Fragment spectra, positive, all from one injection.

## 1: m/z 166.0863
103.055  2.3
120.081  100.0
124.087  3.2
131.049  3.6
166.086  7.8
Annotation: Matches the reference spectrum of Phenylalanine. Formula C9H11NO2, ion [M+H]+, structure NC(Cc1ccccc1)C(=O)O. Belongs to Organic acids and derivatives / Carboxylic acids and derivatives. Observed at 3.6 min. Collision energy 35.
Peaks:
103.055 = C8H7+ (CH5NO2 lost)
120.081 = C8H10N+ (CH2O2 lost)
131.049 = C9H7O+ (H2O + NH3 lost)
166.086 = precursor

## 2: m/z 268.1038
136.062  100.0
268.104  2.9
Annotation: The ion is C10H14N5O4+. Estimated probability 1.00. Observed at 3.7 min. Collision energy 35.
Peaks:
136.062 = C5H6N5+ (C5H8O4 lost)
268.104 = precursor
Candidates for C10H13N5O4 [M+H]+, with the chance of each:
Adenosine, Nc1ncnc2c1ncn2C1OC(CO)C(O)C1O (0.27)
2-(hydroxymethyl)-5-(2-imino-1H-purin-9-yl)oxolane-3,4-diol, N=c1nc2c(c[nH]1)ncn2C1OC(CO)C(O)C1O (0.04)
not listed (0.69)

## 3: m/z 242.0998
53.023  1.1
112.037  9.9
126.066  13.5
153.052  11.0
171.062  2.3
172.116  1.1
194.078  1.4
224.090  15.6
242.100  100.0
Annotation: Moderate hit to pantothenic acid, O=C(NCCC(=O)O)C(O)C(C)(C)CO; C9H17NO5 as [M+Na]+. The formula is firmer than the structure. Compound class: Organic oxygen compounds / Organooxygen compounds. Observed at 3.6 min. Collision energy 35.
Peaks:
112.037 = C3H7NNaO2+ (C6H10O3 lost)
153.052 = C6H10NaO3+ (C3H7NO2 lost)
171.062 = C6H12NaO4+ (C3H5NO lost)
194.078 = C8H13NNaO3+ (CH4O2 lost)
224.090 = C9H15NNaO4+ (H2O lost)
242.100 = precursor

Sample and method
Organism: Mus musculus
MS platform: Thermo Q Exactive Orbitrap
Material: fetal heart
Health: diabetic pregnancy (hyperglycemic)
Treatment: 13C-glucose infusion of dam for 3 hours
Genotype: Akita diabetic dam
Time: embryonic day 12
Sample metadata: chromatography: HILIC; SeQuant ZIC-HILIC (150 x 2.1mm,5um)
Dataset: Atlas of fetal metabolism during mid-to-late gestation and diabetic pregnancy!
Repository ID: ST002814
